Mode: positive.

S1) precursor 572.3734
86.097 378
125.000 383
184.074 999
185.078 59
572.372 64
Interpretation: Level 3: LPC 22:4 | C30H54NO7P | [M+H]+. The chain is known only by its carbons and double bonds. Observed at 4.0 min.
Peak assignments: m/z 86.097 C5H12N+ | m/z 125.000 C2H6O4P+ | m/z 184.074 C5H15NO4P+ | m/z 572.372 C30H55NO7P+ precursor

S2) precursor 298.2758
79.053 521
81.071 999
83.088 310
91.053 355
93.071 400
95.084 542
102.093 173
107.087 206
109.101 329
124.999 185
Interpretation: Composition C18H36NO2+; not identified further. Confidence 0.99. Observed at 4.0 min.
Peak assignments: m/z 79.053 C6H7+ | m/z 81.071 C6H9+ | m/z 91.053 C7H7+ | m/z 93.071 C7H9+ | m/z 95.084 C7H11+ | m/z 102.093 C5H12NO+ (loss of C13H24O) | m/z 107.087 C8H11+ (loss of C10H25NO2) | m/z 109.101 C8H13+ (loss of C10H23NO2)

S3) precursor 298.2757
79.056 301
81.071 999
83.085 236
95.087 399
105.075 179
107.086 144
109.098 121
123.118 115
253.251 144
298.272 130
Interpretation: Composition C18H36NO2+; not identified further. Confidence 0.99. Observed at 4.1 min.
Peak assignments: m/z 79.056 C6H7+ | m/z 81.071 C6H9+ | m/z 83.085 C6H11+ | m/z 95.087 C7H11+ | m/z 107.086 C8H11+ (loss of C10H25NO2) | m/z 123.118 C9H15+ (loss of C9H21NO2) | m/z 253.251 C17H33O+ (loss of CH3NO) | m/z 298.272 C18H36NO2+ precursor

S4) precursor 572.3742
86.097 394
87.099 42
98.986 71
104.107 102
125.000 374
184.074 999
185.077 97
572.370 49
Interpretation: LPC 22:4, C30H54NO7P, [M+H]+; lysophosphatidylcholine by its class-specific fragments. Observed at 4.1 min.
Peak assignments: m/z 86.097 C5H12N+ | m/z 104.107 C5H14NO+ | m/z 125.000 C2H6O4P+ | m/z 184.074 C5H15NO4P+ | m/z 572.370 C30H55NO7P+ precursor

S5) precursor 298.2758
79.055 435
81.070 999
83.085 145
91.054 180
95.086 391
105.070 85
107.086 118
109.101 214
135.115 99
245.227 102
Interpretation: Composition C18H36NO2+; not identified further. Confidence 1.00. Observed at 4.1 min.
Peak assignments: m/z 79.055 C6H7+ | m/z 81.070 C6H9+ | m/z 83.085 C6H11+ | m/z 91.054 C7H7+ | m/z 95.086 C7H11+ | m/z 105.070 C8H9+ (loss of C10H27NO2) | m/z 107.086 C8H11+ (loss of C10H25NO2) | m/z 109.101 C8H13+ (loss of C10H23NO2) | m/z 245.227 C18H29+ (loss of 2 H2O + NH3)

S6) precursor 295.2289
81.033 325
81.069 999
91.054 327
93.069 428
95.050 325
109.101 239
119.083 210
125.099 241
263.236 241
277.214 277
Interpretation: Composition C18H31O3+; not identified further. Confidence 0.99. Observed at 4.1 min.
Peak assignments: m/z 81.033 C5H5O+ | m/z 81.069 C6H9+ | m/z 91.054 C7H7+ | m/z 93.069 C7H9+ | m/z 95.050 C6H7O+ | m/z 109.101 C8H13+ (loss of C10H18O3) | m/z 277.214 C18H29O2+ (loss of H2O)

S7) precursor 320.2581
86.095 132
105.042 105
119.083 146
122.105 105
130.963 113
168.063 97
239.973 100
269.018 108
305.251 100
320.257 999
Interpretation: Unassigned. Observed at 4.1 min.

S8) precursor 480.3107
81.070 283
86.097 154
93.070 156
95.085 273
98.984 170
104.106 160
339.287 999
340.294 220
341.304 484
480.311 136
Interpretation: Composition C23H47NO7P+; not identified further. Likely class: Glycerophospholipids. Confidence 0.98. Observed at 4.2 min.
Peak assignments: m/z 81.070 C6H9+ | m/z 86.097 C5H12N+ | m/z 93.070 C7H9+ | m/z 95.085 C7H11+ | m/z 98.984 H4O4P+ | m/z 104.106 C5H14NO+ | m/z 339.287 C21H39O3+ (loss of C2H8NO4P) | m/z 341.304 C21H41O3+ (loss of C2H6NO4P) | m/z 480.311 C23H47NO7P+ precursor

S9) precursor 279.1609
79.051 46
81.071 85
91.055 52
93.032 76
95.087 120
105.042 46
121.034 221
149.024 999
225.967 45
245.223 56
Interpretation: Ion C16H23O4+, likely [M+H]+ of C16H22O4; structure open. Likely class: Benzene and substituted derivatives. Confidence 0.95. Observed at 4.2 min.
Peak assignments: m/z 81.071 C6H9+ (loss of C10H14O4) | m/z 91.055 C7H7+ (loss of C9H16O4) | m/z 95.087 C7H11+ (loss of C9H12O4) | m/z 149.024 C8H5O3+ (loss of C8H18O)
Structure candidates for C16H22O4 [M+H]+, most likely first: 0.10 Dibutyl phthalate, CCCCOC(=O)c1ccccc1C(=O)OCCCC | 0.07 Diisobutyl phthalate, CC(C)COC(=O)c1ccccc1C(=O)OCC(C)C | 0.83 something else

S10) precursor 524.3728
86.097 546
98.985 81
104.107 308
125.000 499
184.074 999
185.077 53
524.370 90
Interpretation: LPC 18:0, C26H54NO7P, [M+H]+; lysophosphatidylcholine by its class-specific fragments. Observed at 4.2 min.
Peak assignments: m/z 86.097 C5H12N+ | m/z 98.985 H4O4P+ | m/z 104.107 C5H14NO+ | m/z 125.000 C2H6O4P+ | m/z 184.074 C5H15NO4P+ | m/z 524.370 C26H55NO7P+ precursor

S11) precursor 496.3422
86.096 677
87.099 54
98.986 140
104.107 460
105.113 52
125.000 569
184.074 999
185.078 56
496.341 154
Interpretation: Lipid: LPC 16:0 (C24H50NO7P, [M+H]+). Observed at 4.3 min.
Peak assignments: m/z 86.096 C5H12N+ | m/z 98.986 H4O4P+ | m/z 104.107 C5H14NO+ | m/z 125.000 C2H6O4P+ | m/z 184.074 C5H15NO4P+ | m/z 496.341 C24H51NO7P+ precursor

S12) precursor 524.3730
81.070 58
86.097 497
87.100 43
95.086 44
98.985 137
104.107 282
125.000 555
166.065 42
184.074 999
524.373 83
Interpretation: Fragments are those of a lysophosphatidylcholine. Mass fits LPC 18:0, C26H54NO7P, as [M+H]+. The spectrum gives chain length, not branching or attachment site. Observed at 4.3 min.
Peak assignments: m/z 81.070 C6H9+ | m/z 86.097 C5H12N+ | m/z 95.086 C7H11+ | m/z 98.985 H4O4P+ | m/z 104.107 C5H14NO+ | m/z 125.000 C2H6O4P+ | m/z 184.074 C5H15NO4P+ | m/z 524.373 C26H55NO7P+ precursor

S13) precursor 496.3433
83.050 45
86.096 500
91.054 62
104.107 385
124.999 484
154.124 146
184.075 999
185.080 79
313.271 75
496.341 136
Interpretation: Lipid: LPC 16:0 (C24H50NO7P, [M+H]+). The spectrum gives chain length, not branching or attachment site. Observed at 4.3 min.
Peak assignments: m/z 83.050 C5H7O+ | m/z 86.096 C5H12N+ | m/z 91.054 C7H7+ | m/z 104.107 C5H14NO+ | m/z 124.999 C2H6O4P+ | m/z 154.124 C9H16NO+ | m/z 313.271 C19H37O3+ (loss of C5H14NO4P) | m/z 496.341 C24H51NO7P+ precursor

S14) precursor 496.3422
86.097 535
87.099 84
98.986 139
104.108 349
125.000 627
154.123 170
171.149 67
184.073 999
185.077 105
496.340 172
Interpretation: Fragments are those of a lysophosphatidylcholine. Mass fits LPC 16:0, C24H50NO7P, as [M+H]+. Observed at 4.3 min.
Peak assignments: m/z 86.097 C5H12N+ | m/z 98.986 H4O4P+ | m/z 104.108 C5H14NO+ | m/z 125.000 C2H6O4P+ | m/z 154.123 C9H16NO+ | m/z 184.073 C5H15NO4P+ | m/z 496.340 C24H51NO7P+ precursor

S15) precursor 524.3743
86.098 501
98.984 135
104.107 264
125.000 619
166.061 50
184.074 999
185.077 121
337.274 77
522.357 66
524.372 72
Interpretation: lysophosphatidylcholine; LPC 18:0; C26H54NO7P; [M+H]+. Observed at 4.3 min.
Peak assignments: m/z 86.098 C5H12N+ | m/z 98.984 H4O4P+ | m/z 104.107 C5H14NO+ | m/z 125.000 C2H6O4P+ | m/z 166.061 C5H13NO3P+ | m/z 184.074 C5H15NO4P+ | m/z 524.372 C26H55NO7P+ precursor

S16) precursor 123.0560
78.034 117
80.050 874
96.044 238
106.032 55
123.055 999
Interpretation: [M+H]+ of C6H6N2O: Nicotinamide, NC(=O)c1cccnc1. Likely class: Pyridines and derivatives. Confidence 0.90. Observed at 4.4 min.
Peak assignments: m/z 78.034 C5H4N+ (loss of CH3NO) | m/z 80.050 C5H6N+ (loss of HNCO) | m/z 96.044 C5H6NO+ (loss of HCN) | m/z 123.055 C6H7N2O+ precursor
Structure candidates for C6H6N2O [M+H]+, most likely first: 0.90 Nicotinamide, NC(=O)c1cccnc1 | 0.10 something else

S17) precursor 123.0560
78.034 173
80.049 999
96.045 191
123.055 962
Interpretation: [M+H]+ of C6H6N2O: Nicotinamide, NC(=O)c1cccnc1. Likely class: Pyridines and derivatives. Confidence 0.90. Observed at 4.4 min.
Peak assignments: m/z 78.034 C5H4N+ (loss of CH3NO) | m/z 80.049 C5H6N+ (loss of HNCO) | m/z 96.045 C5H6NO+ (loss of HCN) | m/z 123.055 C6H7N2O+ precursor
Structure candidates for C6H6N2O [M+H]+, most likely first: 0.90 Nicotinamide, NC(=O)c1cccnc1 | 0.10 something else

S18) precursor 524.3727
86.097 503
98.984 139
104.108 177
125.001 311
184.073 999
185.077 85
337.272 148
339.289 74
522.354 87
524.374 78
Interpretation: Lipid: LPC 18:0 (C26H54NO7P, [M+H]+). Observed at 4.4 min.
Peak assignments: m/z 86.097 C5H12N+ | m/z 98.984 H4O4P+ | m/z 104.108 C5H14NO+ | m/z 125.001 C2H6O4P+ | m/z 184.073 C5H15NO4P+ | m/z 339.289 C21H39O3+ (loss of C5H16NO4P) | m/z 524.374 C26H55NO7P+ precursor

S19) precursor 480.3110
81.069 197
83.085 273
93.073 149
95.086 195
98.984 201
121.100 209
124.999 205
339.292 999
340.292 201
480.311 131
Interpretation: LPE 18:1, C23H46NO7P, [M+H]+; lysophosphatidylethanolamine by its class-specific fragments. Observed at 4.4 min.
Peak assignments: m/z 81.069 C6H9+ | m/z 83.085 C6H11+ | m/z 95.086 C7H11+ | m/z 98.984 H4O4P+ | m/z 121.100 C9H13+ | m/z 339.292 C21H39O3+ (loss of C2H8NO4P) | m/z 480.311 C23H47NO7P+ precursor

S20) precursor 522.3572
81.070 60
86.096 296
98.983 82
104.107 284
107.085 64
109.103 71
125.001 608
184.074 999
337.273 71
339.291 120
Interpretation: Lipid: LPC 18:1 (C26H52NO7P, [M+H]+). Double-bond position and branching are not determined. Observed at 4.5 min.
Peak assignments: m/z 81.070 C6H9+ | m/z 86.096 C5H12N+ | m/z 98.983 H4O4P+ | m/z 104.107 C5H14NO+ | m/z 107.085 C8H11+ | m/z 109.103 C8H13+ | m/z 125.001 C2H6O4P+ | m/z 184.074 C5H15NO4P+ | m/z 337.273 C21H37O3+ (loss of C5H16NO4P) | m/z 339.291 C21H39O3+ (loss of C5H14NO4P)

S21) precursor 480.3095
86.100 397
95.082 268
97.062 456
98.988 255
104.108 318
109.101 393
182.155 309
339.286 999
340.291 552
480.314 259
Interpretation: [M+H]+ of LPE 18:1, C23H46NO7P (rule-based lipid annotation). Observed at 4.5 min.
Peak assignments: m/z 109.101 C8H13+ | m/z 182.155 C11H20NO+ | m/z 480.314 C23H47NO7P+ precursor

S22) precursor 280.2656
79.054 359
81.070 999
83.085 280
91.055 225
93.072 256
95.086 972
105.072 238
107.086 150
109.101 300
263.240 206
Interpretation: Composition C18H34NO+; not identified further. Confidence 0.99. Observed at 4.5 min.
Peak assignments: m/z 79.054 C6H7+ | m/z 81.070 C6H9+ (loss of C12H25NO) | m/z 83.085 C6H11+ (loss of C12H23NO) | m/z 91.055 C7H7+ (loss of C11H27NO) | m/z 93.072 C7H9+ (loss of C11H25NO) | m/z 95.086 C7H11+ (loss of C11H23NO) | m/z 105.072 C8H9+ (loss of C10H25NO) | m/z 107.086 C8H11+ (loss of C10H23NO) | m/z 109.101 C8H13+ (loss of C10H21NO) | m/z 263.240 C18H31O+ (loss of NH3)

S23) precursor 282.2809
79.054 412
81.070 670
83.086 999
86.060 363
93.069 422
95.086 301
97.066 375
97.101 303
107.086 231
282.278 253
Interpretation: Level 3: C18H35NO | [M+H]+ | FA 18:1 amide or isomer. Class: fatty acid amide. Observed at 4.9 min.
Peak assignments: m/z 79.054 C6H7+ | m/z 81.070 C6H9+ | m/z 83.086 C6H11+ (loss of C12H25NO) | m/z 86.060 C4H8NO+ (loss of C14H28) | m/z 93.069 C7H9+ (loss of C11H27NO) | m/z 95.086 C7H11+ (loss of C11H25NO) | m/z 97.066 C6H9O+ (loss of C12H27N) | m/z 97.101 C7H13+ (loss of C11H23NO) | m/z 107.086 C8H11+ (loss of C10H25NO) | m/z 282.278 C18H36NO+ precursor

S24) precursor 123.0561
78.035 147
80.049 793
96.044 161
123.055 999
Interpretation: [M+H]+ of C6H6N2O: Nicotinamide, NC(=O)c1cccnc1. Likely class: Pyridines and derivatives. Confidence 0.90. Observed at 5.0 min.
Peak assignments: m/z 78.035 C5H4N+ (loss of CH3NO) | m/z 80.049 C5H6N+ (loss of HNCO) | m/z 96.044 C5H6NO+ (loss of HCN) | m/z 123.055 C6H7N2O+ precursor
Structure candidates for C6H6N2O [M+H]+, most likely first: 0.90 Nicotinamide, NC(=O)c1cccnc1 | 0.10 something else

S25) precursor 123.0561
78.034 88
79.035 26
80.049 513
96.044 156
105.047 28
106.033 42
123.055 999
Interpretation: [M+H]+ of C6H6N2O: Nicotinamide, NC(=O)c1cccnc1. Likely class: Pyridines and derivatives. Confidence 0.90. Observed at 5.1 min.
Peak assignments: m/z 78.034 C5H4N+ (loss of CH3NO) | m/z 80.049 C5H6N+ (loss of HNCO) | m/z 96.044 C5H6NO+ (loss of HCN) | m/z 105.047 C6H5N2+ (loss of H2O) | m/z 123.055 C6H7N2O+ precursor
Structure candidates for C6H6N2O [M+H]+, most likely first: 0.90 Nicotinamide, NC(=O)c1cccnc1 | 0.10 something else

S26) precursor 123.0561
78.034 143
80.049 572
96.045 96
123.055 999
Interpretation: [M+H]+ of C6H6N2O: Nicotinamide, NC(=O)c1cccnc1. Likely class: Pyridines and derivatives. Confidence 0.91. Observed at 5.1 min.
Peak assignments: m/z 78.034 C5H4N+ (loss of CH3NO) | m/z 80.049 C5H6N+ (loss of HNCO) | m/z 96.045 C5H6NO+ (loss of HCN) | m/z 123.055 C6H7N2O+ precursor
Structure candidates for C6H6N2O [M+H]+, most likely first: 0.91 Nicotinamide, NC(=O)c1cccnc1 | 0.09 something else

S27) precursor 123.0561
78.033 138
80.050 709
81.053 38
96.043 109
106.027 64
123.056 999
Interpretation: [M+H]+ of C6H6N2O: Nicotinamide, NC(=O)c1cccnc1. Likely class: Pyridines and derivatives. Confidence 0.91. Observed at 5.1 min.
Peak assignments: m/z 78.033 C5H4N+ (loss of CH3NO) | m/z 80.050 C5H6N+ (loss of HNCO) | m/z 96.043 C5H6NO+ (loss of HCN) | m/z 123.056 C6H7N2O+ precursor
Structure candidates for C6H6N2O [M+H]+, most likely first: 0.91 Nicotinamide, NC(=O)c1cccnc1 | 0.09 something else

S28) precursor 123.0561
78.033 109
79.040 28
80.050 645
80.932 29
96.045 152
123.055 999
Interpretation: [M+H]+ of C6H6N2O: Nicotinamide, NC(=O)c1cccnc1. Likely class: Pyridines and derivatives. Confidence 0.90. Observed at 5.2 min.
Peak assignments: m/z 78.033 C5H4N+ (loss of CH3NO) | m/z 80.050 C5H6N+ (loss of HNCO) | m/z 96.045 C5H6NO+ (loss of HCN) | m/z 123.055 C6H7N2O+ precursor
Structure candidates for C6H6N2O [M+H]+, most likely first: 0.90 Nicotinamide, NC(=O)c1cccnc1 | 0.10 something else

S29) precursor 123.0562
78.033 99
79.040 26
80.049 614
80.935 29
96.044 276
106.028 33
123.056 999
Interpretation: [M+H]+ of C6H6N2O: Nicotinamide, NC(=O)c1cccnc1. Likely class: Pyridines and derivatives. Confidence 0.90. Observed at 5.5 min.
Peak assignments: m/z 78.033 C5H4N+ (loss of CH3NO) | m/z 80.049 C5H6N+ (loss of HNCO) | m/z 96.044 C5H6NO+ (loss of HCN) | m/z 106.028 C6H4NO+ (loss of NH3) | m/z 123.056 C6H7N2O+ precursor
Structure candidates for C6H6N2O [M+H]+, most likely first: 0.90 Nicotinamide, NC(=O)c1cccnc1 | 0.10 something else

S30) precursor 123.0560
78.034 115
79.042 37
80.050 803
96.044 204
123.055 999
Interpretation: [M+H]+ of C6H6N2O: Nicotinamide, NC(=O)c1cccnc1. Likely class: Pyridines and derivatives. Confidence 0.90. Observed at 5.6 min.
Peak assignments: m/z 78.034 C5H4N+ (loss of CH3NO) | m/z 80.050 C5H6N+ (loss of HNCO) | m/z 96.044 C5H6NO+ (loss of HCN) | m/z 123.055 C6H7N2O+ precursor
Structure candidates for C6H6N2O [M+H]+, most likely first: 0.90 Nicotinamide, NC(=O)c1cccnc1 | 0.10 something else

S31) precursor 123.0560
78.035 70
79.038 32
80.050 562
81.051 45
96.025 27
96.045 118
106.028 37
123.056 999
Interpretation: [M+H]+ of C6H6N2O: Nicotinamide, NC(=O)c1cccnc1. Likely class: Pyridines and derivatives. Confidence 0.90. Observed at 5.6 min.
Peak assignments: m/z 78.035 C5H4N+ (loss of CH3NO) | m/z 80.050 C5H6N+ (loss of HNCO) | m/z 96.045 C5H6NO+ (loss of HCN) | m/z 106.028 C6H4NO+ (loss of NH3) | m/z 123.056 C6H7N2O+ precursor
Structure candidates for C6H6N2O [M+H]+, most likely first: 0.90 Nicotinamide, NC(=O)c1cccnc1 | 0.10 something else

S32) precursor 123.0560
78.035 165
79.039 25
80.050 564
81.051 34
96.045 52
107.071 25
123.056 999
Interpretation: [M+H]+ of C6H6N2O: Nicotinamide, NC(=O)c1cccnc1. Likely class: Pyridines and derivatives. Confidence 0.90. Observed at 5.8 min.
Peak assignments: m/z 78.035 C5H4N+ (loss of CH3NO) | m/z 80.050 C5H6N+ (loss of HNCO) | m/z 96.045 C5H6NO+ (loss of HCN) | m/z 123.056 C6H7N2O+ precursor
Structure candidates for C6H6N2O [M+H]+, most likely first: 0.90 Nicotinamide, NC(=O)c1cccnc1 | 0.10 something else

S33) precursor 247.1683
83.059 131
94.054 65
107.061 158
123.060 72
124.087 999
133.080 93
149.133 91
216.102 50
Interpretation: Composition C12H19N6+; not identified further. Confidence 0.99. Observed at 5.8 min.
Peak assignments: m/z 107.061 C6H7N2+ (loss of C6H12N4) | m/z 124.087 C6H10N3+ (loss of C6H9N3)

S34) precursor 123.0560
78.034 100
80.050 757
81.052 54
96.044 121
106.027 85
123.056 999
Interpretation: [M+H]+ of C6H6N2O: Nicotinamide, NC(=O)c1cccnc1. Likely class: Pyridines and derivatives. Confidence 0.91. Observed at 6.0 min.
Peak assignments: m/z 78.034 C5H4N+ (loss of CH3NO) | m/z 80.050 C5H6N+ (loss of HNCO) | m/z 96.044 C5H6NO+ (loss of HCN) | m/z 106.027 C6H4NO+ (loss of NH3) | m/z 123.056 C6H7N2O+ precursor
Structure candidates for C6H6N2O [M+H]+, most likely first: 0.91 Nicotinamide, NC(=O)c1cccnc1 | 0.09 something else

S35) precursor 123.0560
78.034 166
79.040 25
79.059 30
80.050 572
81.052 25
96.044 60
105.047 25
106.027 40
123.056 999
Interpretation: [M+H]+ of C6H6N2O: Nicotinamide, NC(=O)c1cccnc1. Likely class: Pyridines and derivatives. Confidence 0.90. Observed at 6.2 min.
Peak assignments: m/z 78.034 C5H4N+ (loss of CH3NO) | m/z 80.050 C5H6N+ (loss of HNCO) | m/z 96.044 C5H6NO+ (loss of HCN) | m/z 123.056 C6H7N2O+ precursor
Structure candidates for C6H6N2O [M+H]+, most likely first: 0.90 Nicotinamide, NC(=O)c1cccnc1 | 0.10 something else

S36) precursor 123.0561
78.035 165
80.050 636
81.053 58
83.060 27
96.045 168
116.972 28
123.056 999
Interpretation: [M+H]+ of C6H6N2O: Nicotinamide, NC(=O)c1cccnc1. Likely class: Pyridines and derivatives. Confidence 0.91. Observed at 6.4 min.
Peak assignments: m/z 78.035 C5H4N+ (loss of CH3NO) | m/z 80.050 C5H6N+ (loss of HNCO) | m/z 96.045 C5H6NO+ (loss of HCN) | m/z 123.056 C6H7N2O+ precursor
Structure candidates for C6H6N2O [M+H]+, most likely first: 0.91 Nicotinamide, NC(=O)c1cccnc1 | 0.09 something else

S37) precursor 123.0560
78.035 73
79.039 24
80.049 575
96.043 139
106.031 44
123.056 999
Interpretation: [M+H]+ of C6H6N2O: Nicotinamide, NC(=O)c1cccnc1. Likely class: Pyridines and derivatives. Confidence 0.90. Observed at 6.5 min.
Peak assignments: m/z 78.035 C5H4N+ (loss of CH3NO) | m/z 80.049 C5H6N+ (loss of HNCO) | m/z 96.043 C5H6NO+ (loss of HCN) | m/z 123.056 C6H7N2O+ precursor
Structure candidates for C6H6N2O [M+H]+, most likely first: 0.90 Nicotinamide, NC(=O)c1cccnc1 | 0.10 something else

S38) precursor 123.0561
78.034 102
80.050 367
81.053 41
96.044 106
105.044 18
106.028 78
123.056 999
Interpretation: [M+H]+ of C6H6N2O: Nicotinamide, NC(=O)c1cccnc1. Likely class: Pyridines and derivatives. Confidence 0.91. Observed at 6.5 min.
Peak assignments: m/z 78.034 C5H4N+ (loss of CH3NO) | m/z 80.050 C5H6N+ (loss of HNCO) | m/z 96.044 C5H6NO+ (loss of HCN) | m/z 105.044 C6H5N2+ (loss of H2O) | m/z 106.028 C6H4NO+ (loss of NH3) | m/z 123.056 C6H7N2O+ precursor
Structure candidates for C6H6N2O [M+H]+, most likely first: 0.91 Nicotinamide, NC(=O)c1cccnc1 | 0.09 something else

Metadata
Organism: Mus musculus
Mass spectrometer: maXis
Sample: material: footpad tissue
Study: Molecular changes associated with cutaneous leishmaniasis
